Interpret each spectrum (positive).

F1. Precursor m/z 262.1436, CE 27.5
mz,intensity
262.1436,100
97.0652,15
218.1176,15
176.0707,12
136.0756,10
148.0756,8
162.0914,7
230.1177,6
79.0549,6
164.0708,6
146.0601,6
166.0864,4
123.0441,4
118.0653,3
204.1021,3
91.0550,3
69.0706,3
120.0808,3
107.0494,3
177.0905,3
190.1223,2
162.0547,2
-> Composition C15H20NO3+; not identified further.
Peaks: 262.1436 precursor; 230.1177 C14H16NO2+ (loss of CH4O); 218.1176 C13H16NO2+ (loss of C2H4O); 204.1021 C12H14NO2+ (loss of C3H6O); 190.1223 C12H16NO+ (loss of C3H4O2); 177.0905 C11H13O2+ (loss of C4H7NO); 176.0707 C10H10NO2+ (loss of C5H10O); 166.0864 C9H12NO2+ (loss of C6H8O); 164.0708 C9H10NO2+ (loss of C6H10O); 162.0914 C10H12NO+ (loss of C5H8O2); 162.0547 C9H8NO2+ (loss of C6H12O); 148.0756 C9H10NO+ (loss of C6H10O2); 146.0601 C9H8NO+ (loss of C6H12O2); 136.0756 C8H10NO+ (loss of C7H10O2); 123.0441 C7H7O2+ (loss of C8H13NO); 120.0808 C8H10N+ (loss of C7H10O3); 118.0653 C8H8N+ (loss of C7H12O3); 107.0494 C7H7O+ (loss of C8H13NO2); 97.0652 C6H9O+ (loss of C9H11NO2); 91.0550 C7H7+ (loss of C8H13NO3); 79.0549 C6H7+ (loss of C9H13NO3); 69.0706 C5H9+ (loss of C10H11NO3)

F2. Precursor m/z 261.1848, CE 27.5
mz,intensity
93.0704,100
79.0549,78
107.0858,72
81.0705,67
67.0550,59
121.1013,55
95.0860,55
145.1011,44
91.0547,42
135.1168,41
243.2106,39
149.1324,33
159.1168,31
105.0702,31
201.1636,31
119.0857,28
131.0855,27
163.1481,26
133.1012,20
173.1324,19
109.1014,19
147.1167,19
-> Composition C17H25O2+; not identified further.
Peaks: 201.1636 C15H21+ (loss of C2H4O2); 173.1324 C13H17+ (loss of C4H8O2); 163.1481 C12H19+ (loss of C5H6O2); 159.1168 C12H15+ (loss of C5H10O2); 149.1324 C11H17+ (loss of C6H8O2); 147.1167 C11H15+ (loss of C6H10O2); 145.1011 C11H13+ (loss of C6H12O2); 135.1168 C10H15+ (loss of C7H10O2); 133.1012 C10H13+ (loss of C7H12O2); 131.0855 C10H11+ (loss of C7H14O2); 121.1013 C9H13+ (loss of C8H12O2); 119.0857 C9H11+ (loss of C8H14O2); 109.1014 C8H13+ (loss of C9H12O2); 107.0858 C8H11+ (loss of C9H14O2); 105.0702 C8H9+ (loss of C9H16O2); 95.0860 C7H11+ (loss of C10H14O2); 93.0704 C7H9+ (loss of C10H16O2); 91.0547 C7H7+ (loss of C10H18O2); 81.0705 C6H9+ (loss of C11H16O2); 79.0549 C6H7+ (loss of C11H18O2); 67.0550 C5H7+ (loss of C12H18O2)

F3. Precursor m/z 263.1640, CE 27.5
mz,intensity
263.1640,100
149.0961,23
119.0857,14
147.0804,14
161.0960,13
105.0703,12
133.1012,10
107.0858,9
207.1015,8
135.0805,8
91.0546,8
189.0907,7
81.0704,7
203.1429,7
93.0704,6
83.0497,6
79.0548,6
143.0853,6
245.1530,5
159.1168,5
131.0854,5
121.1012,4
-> Composition C16H23O3+; not identified further.
Peaks: 263.1640 precursor; 245.1530 C16H21O2+ (loss of H2O); 207.1015 C12H15O3+ (loss of C4H8); 203.1429 C14H19O+ (loss of C2H4O2); 189.0907 C12H13O2+ (loss of C4H10O); 161.0960 C11H13O+ (loss of C5H10O2); 159.1168 C12H15+ (loss of C4H8O3); 149.0961 C10H13O+ (loss of C6H10O2); 147.0804 C10H11O+ (loss of C6H12O2); 143.0853 C11H11+ (loss of C5H12O3); 135.0805 C9H11O+ (loss of C7H12O2); 133.1012 C10H13+ (loss of C6H10O3); 131.0854 C10H11+ (loss of C6H12O3); 121.1012 C9H13+ (loss of C7H10O3); 119.0857 C9H11+ (loss of C7H12O3); 107.0858 C8H11+ (loss of C8H12O3); 105.0703 C8H9+ (loss of C8H14O3); 93.0704 C7H9+ (loss of C9H14O3); 91.0546 C7H7+ (loss of C9H16O3); 83.0497 C5H7O+ (loss of C11H16O2); 81.0704 C6H9+ (loss of C10H14O3); 79.0548 C6H7+ (loss of C10H16O3)

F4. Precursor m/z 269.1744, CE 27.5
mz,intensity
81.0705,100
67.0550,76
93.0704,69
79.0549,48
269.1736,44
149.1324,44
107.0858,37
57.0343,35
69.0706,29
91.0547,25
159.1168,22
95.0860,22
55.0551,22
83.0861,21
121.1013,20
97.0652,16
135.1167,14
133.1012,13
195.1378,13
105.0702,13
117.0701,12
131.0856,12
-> Composition C15H25O4+; not identified further.
Peaks: 269.1736 precursor; 195.1378 C12H19O2+ (loss of C3H6O2); 159.1168 C12H15+ (loss of C3H10O4); 149.1324 C11H17+ (loss of C4H8O4); 135.1167 C10H15+ (loss of C5H10O4); 133.1012 C10H13+ (loss of C5H12O4); 131.0856 C10H11+ (loss of C5H14O4); 121.1013 C9H13+ (loss of C6H12O4); 117.0701 C9H9+ (loss of C6H16O4); 107.0858 C8H11+ (loss of C7H14O4); 105.0702 C8H9+ (loss of C7H16O4); 97.0652 C6H9O+ (loss of C9H16O3); 95.0860 C7H11+ (loss of C8H14O4); 93.0704 C7H9+ (loss of C8H16O4); 91.0547 C7H7+ (loss of C8H18O4); 83.0861 C6H11+ (loss of C9H14O4); 81.0705 C6H9+ (loss of C9H16O4); 79.0549 C6H7+ (loss of C9H18O4); 69.0706 C5H9+; 67.0550 C5H7+; 57.0343 C3H5O+; 55.0551 C4H7+

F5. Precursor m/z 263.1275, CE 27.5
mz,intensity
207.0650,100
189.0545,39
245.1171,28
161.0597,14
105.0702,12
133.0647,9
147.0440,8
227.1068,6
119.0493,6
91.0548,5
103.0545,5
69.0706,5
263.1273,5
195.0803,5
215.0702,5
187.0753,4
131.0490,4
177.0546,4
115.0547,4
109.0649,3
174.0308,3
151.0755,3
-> Composition C15H19O4+; not identified further.
Peaks: 263.1273 precursor; 245.1171 C15H17O3+ (loss of H2O); 227.1068 C15H15O2+ (loss of 2 H2O); 215.0702 C13H11O3+ (loss of C2H8O); 207.0650 C11H11O4+ (loss of C4H8); 195.0803 C14H11O+ (loss of CH8O3); 189.0545 C11H9O3+ (loss of C4H10O); 187.0753 C12H11O2+ (loss of C3H8O2); 161.0597 C10H9O2+ (loss of C5H10O2); 147.0440 C9H7O2+ (loss of C6H12O2); 133.0647 C9H9O+ (loss of C6H10O3); 119.0493 C8H7O+ (loss of C7H12O3); 105.0702 C8H9+ (loss of C7H10O4); 103.0545 C8H7+ (loss of C7H12O4); 91.0548 C7H7+ (loss of C8H12O4); 69.0706 C5H9+ (loss of C10H10O4)

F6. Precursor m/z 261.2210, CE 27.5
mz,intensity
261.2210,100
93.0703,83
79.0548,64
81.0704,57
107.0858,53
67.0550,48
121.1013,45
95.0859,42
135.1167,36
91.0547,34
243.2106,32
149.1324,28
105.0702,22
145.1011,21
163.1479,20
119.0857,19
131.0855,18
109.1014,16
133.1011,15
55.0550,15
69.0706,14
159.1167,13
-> Composition C18H29O+; not identified further.
Peaks: 261.2210 precursor; 243.2106 C18H27+ (loss of H2O); 163.1479 C12H19+ (loss of C6H10O); 159.1167 C12H15+ (loss of C6H14O); 149.1324 C11H17+ (loss of C7H12O); 145.1011 C11H13+ (loss of C7H16O); 135.1167 C10H15+ (loss of C8H14O); 133.1011 C10H13+ (loss of C8H16O); 131.0855 C10H11+ (loss of C8H18O); 121.1013 C9H13+ (loss of C9H16O); 119.0857 C9H11+ (loss of C9H18O); 109.1014 C8H13+ (loss of C10H16O); 107.0858 C8H11+ (loss of C10H18O); 105.0702 C8H9+ (loss of C10H20O); 95.0859 C7H11+ (loss of C11H18O); 93.0703 C7H9+ (loss of C11H20O); 91.0547 C7H7+ (loss of C11H22O); 81.0704 C6H9+ (loss of C12H20O); 79.0548 C6H7+ (loss of C12H22O); 69.0706 C5H9+ (loss of C13H20O); 67.0550 C5H7+ (loss of C13H22O); 55.0550 C4H7+

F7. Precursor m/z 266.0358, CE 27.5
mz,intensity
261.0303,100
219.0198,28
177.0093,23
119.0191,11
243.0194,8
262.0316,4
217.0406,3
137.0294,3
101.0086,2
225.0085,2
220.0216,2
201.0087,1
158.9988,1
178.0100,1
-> No confident match or formula.

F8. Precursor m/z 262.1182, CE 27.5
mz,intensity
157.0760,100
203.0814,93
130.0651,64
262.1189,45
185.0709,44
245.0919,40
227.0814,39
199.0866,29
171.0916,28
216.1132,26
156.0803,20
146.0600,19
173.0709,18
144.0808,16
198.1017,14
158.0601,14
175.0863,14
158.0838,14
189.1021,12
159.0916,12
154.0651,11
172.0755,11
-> Ion C13H16N3O3+, likely [M+H]+ of C13H15N3O3; structure open.
Peaks: 262.1189 precursor; 245.0919 C13H13N2O3+ (loss of NH3); 227.0814 C13H11N2O2+ (loss of H2O + NH3); 216.1132 C12H14N3O+ (loss of CH2O2); 203.0814 C11H11N2O2+ (loss of C2H5NO); 199.0866 C12H11N2O+ (loss of CH5NO2); 198.1017 C12H12N3+ (loss of CH2O2 + H2O); 189.1021 C11H13N2O+ (loss of C2H3NO2); 185.0709 C11H9N2O+ (loss of C2H7NO2); 175.0863 C10H11N2O+ (loss of C3H5NO2); 173.0709 C10H9N2O+ (loss of C3H7NO2); 172.0755 C11H10NO+ (loss of C2H6N2O2); 171.0916 C11H11N2+ (loss of C2H5NO3); 159.0916 C10H11N2+ (loss of C3H5NO3); 158.0838 C10H10N2+•; 158.0601 C10H8NO+ (loss of C3H8N2O2); 157.0760 C10H9N2+ (loss of C3H7NO3); 156.0803 C11H10N+ (loss of C2H6N2O3); 154.0651 C11H8N+ (loss of C2H8N2O3); 146.0600 C9H8NO+ (loss of C4H8N2O2); 144.0808 C10H10N+ (loss of C3H6N2O3); 130.0651 C9H8N+ (loss of C4H8N2O3)

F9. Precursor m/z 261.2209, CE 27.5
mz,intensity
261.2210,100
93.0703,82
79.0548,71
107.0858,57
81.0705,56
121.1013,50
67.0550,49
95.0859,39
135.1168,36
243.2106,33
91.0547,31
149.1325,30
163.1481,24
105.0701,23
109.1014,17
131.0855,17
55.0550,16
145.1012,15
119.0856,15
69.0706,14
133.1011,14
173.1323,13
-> Composition C18H29O+; not identified further.
Peaks: 261.2210 precursor; 243.2106 C18H27+ (loss of H2O); 173.1323 C13H17+ (loss of C5H12O); 163.1481 C12H19+ (loss of C6H10O); 149.1325 C11H17+ (loss of C7H12O); 145.1012 C11H13+ (loss of C7H16O); 135.1168 C10H15+ (loss of C8H14O); 133.1011 C10H13+ (loss of C8H16O); 131.0855 C10H11+ (loss of C8H18O); 121.1013 C9H13+ (loss of C9H16O); 119.0856 C9H11+ (loss of C9H18O); 109.1014 C8H13+ (loss of C10H16O); 107.0858 C8H11+ (loss of C10H18O); 105.0701 C8H9+ (loss of C10H20O); 95.0859 C7H11+ (loss of C11H18O); 93.0703 C7H9+ (loss of C11H20O); 91.0547 C7H7+ (loss of C11H22O); 81.0705 C6H9+ (loss of C12H20O); 79.0548 C6H7+ (loss of C12H22O); 69.0706 C5H9+ (loss of C13H20O); 67.0550 C5H7+ (loss of C13H22O); 55.0550 C4H7+

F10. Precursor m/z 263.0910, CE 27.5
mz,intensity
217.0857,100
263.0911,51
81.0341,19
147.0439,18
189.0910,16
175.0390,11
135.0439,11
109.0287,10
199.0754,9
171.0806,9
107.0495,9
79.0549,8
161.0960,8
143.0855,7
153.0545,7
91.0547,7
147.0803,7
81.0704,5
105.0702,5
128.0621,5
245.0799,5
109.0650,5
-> Ion C14H15O5+, likely [M+H]+ of C14H14O5; structure open.
Peaks: 263.0911 precursor; 217.0857 C13H13O3+ (loss of CH2O2); 199.0754 C13H11O2+ (loss of CH2O2 + H2O); 189.0910 C12H13O2+ (loss of C2H2O3); 175.0390 C10H7O3+ (loss of C4H8O2); 171.0806 C12H11O+ (loss of C2H4O4); 161.0960 C11H13O+ (loss of C3H2O4); 153.0545 C8H9O3+ (loss of C6H6O2); 147.0803 C10H11O+ (loss of C4H4O4); 147.0439 C9H7O2+ (loss of C5H8O3); 143.0855 C11H11+ (loss of C3H4O5); 135.0439 C8H7O2+ (loss of C6H8O3); 109.0650 C7H9O+ (loss of C7H6O4); 109.0287 C6H5O2+ (loss of C8H10O3); 107.0495 C7H7O+ (loss of C7H8O4); 105.0702 C8H9+ (loss of C6H6O5); 91.0547 C7H7+ (loss of C7H8O5); 81.0704 C6H9+ (loss of C8H6O5); 81.0341 C5H5O+ (loss of C9H10O4); 79.0549 C6H7+ (loss of C8H8O5)

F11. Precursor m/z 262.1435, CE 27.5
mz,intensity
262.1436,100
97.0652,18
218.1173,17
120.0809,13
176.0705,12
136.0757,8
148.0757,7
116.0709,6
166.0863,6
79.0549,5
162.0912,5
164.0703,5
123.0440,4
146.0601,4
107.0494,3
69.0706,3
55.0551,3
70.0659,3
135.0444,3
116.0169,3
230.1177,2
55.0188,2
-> Composition C15H20NO3+; not identified further.
Peaks: 262.1436 precursor; 230.1177 C14H16NO2+ (loss of CH4O); 218.1173 C13H16NO2+ (loss of C2H4O); 176.0705 C10H10NO2+ (loss of C5H10O); 166.0863 C9H12NO2+ (loss of C6H8O); 164.0703 C9H10NO2+ (loss of C6H10O); 162.0912 C10H12NO+ (loss of C5H8O2); 148.0757 C9H10NO+ (loss of C6H10O2); 146.0601 C9H8NO+ (loss of C6H12O2); 136.0757 C8H10NO+ (loss of C7H10O2); 135.0444 C8H7O2+ (loss of C7H13NO); 123.0440 C7H7O2+ (loss of C8H13NO); 120.0809 C8H10N+ (loss of C7H10O3); 116.0709 C5H10NO2+ (loss of C10H10O); 107.0494 C7H7O+ (loss of C8H13NO2); 97.0652 C6H9O+ (loss of C9H11NO2); 79.0549 C6H7+ (loss of C9H13NO3); 70.0659 C4H8N+ (loss of C11H12O3); 69.0706 C5H9+ (loss of C10H11NO3); 55.0551 C4H7+; 55.0188 C3H3O+

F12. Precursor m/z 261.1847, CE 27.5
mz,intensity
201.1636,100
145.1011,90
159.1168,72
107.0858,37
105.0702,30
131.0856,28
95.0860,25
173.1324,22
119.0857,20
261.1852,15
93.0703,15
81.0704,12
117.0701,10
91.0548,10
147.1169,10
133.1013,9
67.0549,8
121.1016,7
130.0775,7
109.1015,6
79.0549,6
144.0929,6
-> Composition C17H25O2+; not identified further.
Peaks: 261.1852 precursor; 201.1636 C15H21+ (loss of C2H4O2); 173.1324 C13H17+ (loss of C4H8O2); 159.1168 C12H15+ (loss of C5H10O2); 147.1169 C11H15+ (loss of C6H10O2); 145.1011 C11H13+ (loss of C6H12O2); 133.1013 C10H13+ (loss of C7H12O2); 131.0856 C10H11+ (loss of C7H14O2); 121.1016 C9H13+ (loss of C8H12O2); 119.0857 C9H11+ (loss of C8H14O2); 117.0701 C9H9+ (loss of C8H16O2); 109.1015 C8H13+ (loss of C9H12O2); 107.0858 C8H11+ (loss of C9H14O2); 105.0702 C8H9+ (loss of C9H16O2); 95.0860 C7H11+ (loss of C10H14O2); 93.0703 C7H9+ (loss of C10H16O2); 91.0548 C7H7+ (loss of C10H18O2); 81.0704 C6H9+ (loss of C11H16O2); 79.0549 C6H7+ (loss of C11H18O2); 67.0549 C5H7+ (loss of C12H18O2)

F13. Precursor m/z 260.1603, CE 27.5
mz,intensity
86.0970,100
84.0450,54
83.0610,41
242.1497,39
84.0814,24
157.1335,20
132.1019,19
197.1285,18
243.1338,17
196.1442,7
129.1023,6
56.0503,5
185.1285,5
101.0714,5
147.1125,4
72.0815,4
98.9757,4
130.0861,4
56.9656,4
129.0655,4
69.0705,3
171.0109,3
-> Ion C11H22N3O4+, likely [M+H]+ of C11H21N3O4; structure open.
Possible structures for C11H21N3O4 [M+H]+ (probability): 0.10 Gln-Ile, CCC(C)C(NC(=O)C(N)CCC(N)=O)C(=O)O; 0.06 Gln-Leu, CC(C)CC(NC(=O)C(N)CCC(N)=O)C(=O)O; 0.84 something else
Peaks: 243.1338 C11H19N2O4+ (loss of NH3); 242.1497 C11H20N3O3+ (loss of H2O); 197.1285 C10H17N2O2+ (loss of CH5NO2); 196.1442 C10H18N3O+ (loss of CH2O2 + H2O); 185.1285 C9H17N2O2+ (loss of C2H5NO2); 157.1335 C8H17N2O+ (loss of C3H5NO3); 147.1125 C6H15N2O2+ (loss of C5H7NO2); 132.1019 C6H14NO2+ (loss of C5H8N2O2); 129.1023 C6H13N2O+ (loss of C5H9NO3); 101.0714 C4H9N2O+ (loss of C7H13NO3); 86.0970 C5H12N+ (loss of C6H10N2O4); 84.0814 C5H10N+ (loss of C6H12N2O4); 84.0450 C4H6NO+ (loss of C7H16N2O3); 83.0610 C4H7N2+ (loss of C7H15NO4); 72.0815 C4H10N+ (loss of C7H12N2O4); 56.0503 C3H6N+

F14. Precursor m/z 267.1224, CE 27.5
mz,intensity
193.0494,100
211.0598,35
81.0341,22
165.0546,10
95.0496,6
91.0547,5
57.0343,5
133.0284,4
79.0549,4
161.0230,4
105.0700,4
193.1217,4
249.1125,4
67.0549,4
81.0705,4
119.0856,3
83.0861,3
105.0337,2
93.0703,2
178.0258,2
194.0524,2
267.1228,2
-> Composition C14H19O5+; not identified further.
Peaks: 267.1228 precursor; 211.0598 C10H11O5+ (loss of C4H8); 193.0494 C10H9O4+ (loss of C4H10O); 165.0546 C9H9O3+ (loss of C5H10O2); 133.0284 C8H5O2+ (loss of C6H14O3); 95.0496 C6H7O+ (loss of C8H12O4); 91.0547 C7H7+ (loss of C7H12O5); 81.0341 C5H5O+ (loss of C9H14O4); 79.0549 C6H7+ (loss of C8H12O5); 57.0343 C3H5O+

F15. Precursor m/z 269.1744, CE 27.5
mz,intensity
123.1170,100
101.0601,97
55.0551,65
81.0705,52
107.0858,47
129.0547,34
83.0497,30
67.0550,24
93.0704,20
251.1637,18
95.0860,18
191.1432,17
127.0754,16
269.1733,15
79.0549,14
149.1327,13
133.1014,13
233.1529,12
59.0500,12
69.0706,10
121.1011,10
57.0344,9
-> Composition C15H25O4+; not identified further.
Peaks: 269.1733 precursor; 251.1637 C15H23O3+ (loss of H2O); 233.1529 C15H21O2+ (loss of 2 H2O); 191.1432 C13H19O+ (loss of C2H6O3); 149.1327 C11H17+ (loss of C4H8O4); 133.1014 C10H13+ (loss of C5H12O4); 129.0547 C6H9O3+ (loss of C9H16O); 127.0754 C7H11O2+ (loss of C8H14O2); 123.1170 C9H15+ (loss of C6H10O4); 121.1011 C9H13+ (loss of C6H12O4); 107.0858 C8H11+ (loss of C7H14O4); 101.0601 C5H9O2+ (loss of C10H16O2); 95.0860 C7H11+ (loss of C8H14O4); 93.0704 C7H9+ (loss of C8H16O4); 83.0497 C5H7O+ (loss of C10H18O3); 81.0705 C6H9+ (loss of C9H16O4); 79.0549 C6H7+ (loss of C9H18O4); 69.0706 C5H9+; 67.0550 C5H7+; 59.0500 C3H7O+; 57.0344 C3H5O+; 55.0551 C4H7+

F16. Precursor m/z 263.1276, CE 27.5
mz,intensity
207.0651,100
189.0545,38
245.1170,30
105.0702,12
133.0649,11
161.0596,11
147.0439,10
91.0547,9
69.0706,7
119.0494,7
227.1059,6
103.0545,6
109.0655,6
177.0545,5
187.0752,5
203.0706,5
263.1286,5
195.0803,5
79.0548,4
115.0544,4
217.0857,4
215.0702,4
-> Composition C15H19O4+; not identified further.
Peaks: 263.1286 precursor; 245.1170 C15H17O3+ (loss of H2O); 227.1059 C15H15O2+ (loss of 2 H2O); 217.0857 C13H13O3+ (loss of C2H6O); 207.0651 C11H11O4+ (loss of C4H8); 203.0706 C12H11O3+ (loss of C3H8O); 195.0803 C14H11O+ (loss of CH8O3); 189.0545 C11H9O3+ (loss of C4H10O); 187.0752 C12H11O2+ (loss of C3H8O2); 177.0545 C10H9O3+ (loss of C5H10O); 161.0596 C10H9O2+ (loss of C5H10O2); 147.0439 C9H7O2+ (loss of C6H12O2); 133.0649 C9H9O+ (loss of C6H10O3); 119.0494 C8H7O+ (loss of C7H12O3); 115.0544 C9H7+ (loss of C6H12O4); 109.0655 C7H9O+ (loss of C8H10O3); 105.0702 C8H9+ (loss of C7H10O4); 103.0545 C8H7+ (loss of C7H12O4); 91.0547 C7H7+ (loss of C8H12O4); 79.0548 C6H7+ (loss of C9H12O4); 69.0706 C5H9+ (loss of C10H10O4)

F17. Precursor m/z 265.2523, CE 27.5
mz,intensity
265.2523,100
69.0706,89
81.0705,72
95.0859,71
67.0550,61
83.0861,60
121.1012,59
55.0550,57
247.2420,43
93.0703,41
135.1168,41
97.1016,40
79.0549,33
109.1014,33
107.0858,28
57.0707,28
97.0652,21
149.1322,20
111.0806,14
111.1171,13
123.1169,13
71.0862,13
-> Ion C18H33O+, likely [M+H-H2O]+ of C18H34O2; structure open.
Peaks: 265.2523 precursor; 247.2420 C18H31+ (loss of H2O); 149.1322 C11H17+ (loss of C7H16O); 135.1168 C10H15+ (loss of C8H18O); 123.1169 C9H15+ (loss of C9H18O); 121.1012 C9H13+ (loss of C9H20O); 111.1171 C8H15+ (loss of C10H18O); 111.0806 C7H11O+ (loss of C11H22); 109.1014 C8H13+ (loss of C10H20O); 107.0858 C8H11+ (loss of C10H22O); 97.1016 C7H13+ (loss of C11H20O); 97.0652 C6H9O+ (loss of C12H24); 95.0859 C7H11+ (loss of C11H22O); 93.0703 C7H9+ (loss of C11H24O); 83.0861 C6H11+ (loss of C12H22O); 81.0705 C6H9+ (loss of C12H24O); 79.0549 C6H7+ (loss of C12H26O); 71.0862 C5H11+ (loss of C13H22O); 69.0706 C5H9+ (loss of C13H24O); 67.0550 C5H7+ (loss of C13H26O); 57.0707 C4H9+; 55.0550 C4H7+

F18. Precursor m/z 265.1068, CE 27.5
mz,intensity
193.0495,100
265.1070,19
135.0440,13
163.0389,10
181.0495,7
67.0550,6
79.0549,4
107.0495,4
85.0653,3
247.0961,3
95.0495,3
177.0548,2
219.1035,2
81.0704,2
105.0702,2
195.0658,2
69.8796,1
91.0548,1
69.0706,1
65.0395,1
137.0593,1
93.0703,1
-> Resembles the [M+H]+ spectrum of 1-[3-hydroxy-2-(2-hydroxypropan-2-yl)-2,3-dihydro-1-benzofuran-5-yl]ethanone (CC(=O)c1ccc2c(c1)C(O)C(C(C)(C)O)O2, m/z 237.1121); the precursor differs by +CO. (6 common, 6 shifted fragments) So [M+H]+ of C14H16O5. The scaffold is a hypothesis. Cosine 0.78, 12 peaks.
Peaks: 265.1070 precursor; 247.0961 C14H15O4+ (loss of H2O); 193.0495 C10H9O4+ (loss of C4H8O); 181.0495 C9H9O4+ (loss of C5H8O); 177.0548 C10H9O3+ (loss of C4H8O2); 163.0389 C9H7O3+ (loss of C5H10O2); 137.0593 C8H9O2+ (loss of C6H8O3); 135.0440 C8H7O2+ (loss of C6H10O3); 107.0495 C7H7O+ (loss of C7H10O4); 95.0495 C6H7O+ (loss of C8H10O4); 91.0548 C7H7+ (loss of C7H10O5); 79.0549 C6H7+ (loss of C8H10O5)

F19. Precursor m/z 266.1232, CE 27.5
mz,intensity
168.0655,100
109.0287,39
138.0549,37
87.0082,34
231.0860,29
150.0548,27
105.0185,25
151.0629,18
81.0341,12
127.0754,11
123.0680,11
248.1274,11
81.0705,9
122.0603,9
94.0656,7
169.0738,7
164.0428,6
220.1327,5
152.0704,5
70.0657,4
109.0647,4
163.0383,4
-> Composition C10H20NO7+; not identified further.
Peaks: 231.0860 C10H15O6+ (loss of H2O + NH3); 168.0655 C8H10NO3+ (loss of C2H10O4); 163.0383 C9H7O3+ (loss of CH13NO4); 152.0704 C8H10NO2+ (loss of C2H10O5); 151.0629 C8H9NO2+•; 150.0548 C8H8NO2+ (loss of C2H12O5); 127.0754 C7H11O2+ (loss of C3H9NO5); 109.0647 C7H9O+ (loss of C3H11NO6); 109.0287 C6H5O2+ (loss of C4H15NO5); 105.0185 C3H5O4+ (loss of C7H15NO3); 87.0082 C3H3O3+ (loss of C7H17NO4); 81.0705 C6H9+ (loss of C4H11NO7); 81.0341 C5H5O+ (loss of C5H15NO6)

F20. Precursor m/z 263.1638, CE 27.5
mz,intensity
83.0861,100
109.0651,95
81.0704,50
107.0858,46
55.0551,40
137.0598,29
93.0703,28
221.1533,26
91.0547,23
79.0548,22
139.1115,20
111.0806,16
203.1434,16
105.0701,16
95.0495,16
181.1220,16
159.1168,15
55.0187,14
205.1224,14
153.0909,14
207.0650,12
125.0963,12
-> Composition C16H23O3+; not identified further.
Peaks: 221.1533 C14H21O2+ (loss of C2H2O); 205.1224 C13H17O2+ (loss of C3H6O); 203.1434 C14H19O+ (loss of C2H4O2); 181.1220 C11H17O2+ (loss of C5H6O); 159.1168 C12H15+ (loss of C4H8O3); 153.0909 C9H13O2+ (loss of C7H10O); 139.1115 C9H15O+ (loss of C7H8O2); 137.0598 C8H9O2+ (loss of C8H14O); 125.0963 C8H13O+ (loss of C8H10O2); 111.0806 C7H11O+ (loss of C9H12O2); 109.0651 C7H9O+ (loss of C9H14O2); 107.0858 C8H11+ (loss of C8H12O3); 105.0701 C8H9+ (loss of C8H14O3); 95.0495 C6H7O+ (loss of C10H16O2); 93.0703 C7H9+ (loss of C9H14O3); 91.0547 C7H7+ (loss of C9H16O3); 83.0861 C6H11+ (loss of C10H12O3); 81.0704 C6H9+ (loss of C10H14O3); 79.0548 C6H7+ (loss of C10H16O3); 55.0551 C4H7+; 55.0187 C3H3O+

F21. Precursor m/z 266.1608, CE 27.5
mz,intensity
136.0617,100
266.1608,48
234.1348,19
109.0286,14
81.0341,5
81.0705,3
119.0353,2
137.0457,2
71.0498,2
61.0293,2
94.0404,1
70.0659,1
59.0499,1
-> Ion C12H20N5O2+, likely [M+H]+ of C12H19N5O2; structure open. Class: Imidazopyrimidines.
Peaks: 266.1608 precursor; 234.1348 C11H16N5O+ (loss of CH4O); 136.0617 C5H6N5+ (loss of C7H14O2); 109.0286 C6H5O2+ (loss of C6H15N5); 81.0341 C5H5O+ (loss of C7H15N5O)

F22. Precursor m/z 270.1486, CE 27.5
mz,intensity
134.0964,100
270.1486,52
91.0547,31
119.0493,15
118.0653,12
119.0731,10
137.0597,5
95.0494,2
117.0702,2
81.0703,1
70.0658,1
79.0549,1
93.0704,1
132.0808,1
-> Composition C17H20NO2+; not identified further.
Peaks: 270.1486 precursor; 137.0597 C8H9O2+ (loss of C9H11N); 134.0964 C9H12N+ (loss of C8H8O2); 119.0731 C8H9N+•; 119.0493 C8H7O+ (loss of C9H13NO); 118.0653 C8H8N+ (loss of C9H12O2); 91.0547 C7H7+ (loss of C10H13NO2)

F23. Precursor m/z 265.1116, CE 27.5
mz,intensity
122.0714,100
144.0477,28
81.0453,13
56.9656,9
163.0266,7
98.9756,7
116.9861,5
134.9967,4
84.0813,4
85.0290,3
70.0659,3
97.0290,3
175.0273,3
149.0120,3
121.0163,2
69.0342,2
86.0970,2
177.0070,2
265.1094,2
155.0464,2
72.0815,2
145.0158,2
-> Composition C12H17N4OS+; not identified further.
Peaks: 265.1094 precursor; 144.0477 C6H10NOS+ (loss of C6H7N3); 122.0714 C6H8N3+ (loss of C6H9NOS); 81.0453 C4H5N2+ (loss of C8H12N2OS)

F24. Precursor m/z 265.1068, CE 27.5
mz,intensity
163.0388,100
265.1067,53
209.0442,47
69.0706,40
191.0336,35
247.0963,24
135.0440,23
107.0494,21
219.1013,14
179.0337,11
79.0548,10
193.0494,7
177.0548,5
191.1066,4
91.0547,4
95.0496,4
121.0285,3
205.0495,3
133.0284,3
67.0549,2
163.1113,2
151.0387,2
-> Composition C14H17O5+; not identified further.
Peaks: 265.1067 precursor; 247.0963 C14H15O4+ (loss of H2O); 219.1013 C13H15O3+ (loss of CH2O2); 209.0442 C10H9O5+ (loss of C4H8); 193.0494 C10H9O4+ (loss of C4H8O); 191.1066 C12H15O2+ (loss of C2H2O3); 191.0336 C10H7O4+ (loss of C4H10O); 179.0337 C9H7O4+ (loss of C5H10O); 177.0548 C10H9O3+ (loss of C4H8O2); 163.0388 C9H7O3+ (loss of C5H10O2); 135.0440 C8H7O2+ (loss of C6H10O3); 107.0494 C7H7O+ (loss of C7H10O4); 95.0496 C6H7O+ (loss of C8H10O4); 91.0547 C7H7+ (loss of C7H10O5); 79.0548 C6H7+ (loss of C8H10O5); 69.0706 C5H9+ (loss of C9H8O5)

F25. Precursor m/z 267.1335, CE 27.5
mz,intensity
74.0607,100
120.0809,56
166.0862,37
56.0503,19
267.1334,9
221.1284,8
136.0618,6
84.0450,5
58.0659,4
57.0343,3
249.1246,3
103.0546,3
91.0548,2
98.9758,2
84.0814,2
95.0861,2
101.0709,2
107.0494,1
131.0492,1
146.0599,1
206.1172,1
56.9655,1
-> [M+H]+ of H-Thr-Phe-OH (C13H18N2O4); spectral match. CC(O)C(N)C(=O)NC(Cc1ccccc1)C(=O)O Regioisomers cannot be ruled out by MS2. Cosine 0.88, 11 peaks.
Peaks: 267.1334 precursor; 221.1284 C12H17N2O2+ (loss of CH2O2); 166.0862 C9H12NO2+ from *NC(Cc1ccccc1)C(=O)O; 131.0492 C9H7O+ (loss of C4H12N2O3); 120.0809 C8H10N+ phenylalanine immonium; 101.0709 C4H9N2O+ (loss of C9H10O3); 91.0548 C7H7+ benzyl/tropylium; 84.0814 C5H10N+ (loss of C8H9NO4); 84.0450 C4H6NO+ (loss of C9H13NO3); 74.0607 C3H8NO+ (loss of C10H11NO3); 58.0659 C3H8N+; 57.0343 C3H5O+; 56.0503 C3H6N+

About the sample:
Study organism: Cyperus rotundus
Acquired on: Q Exactive
Data set: Reference metabolome of Cyperus rotundus, several tissues, redundant spectra removed
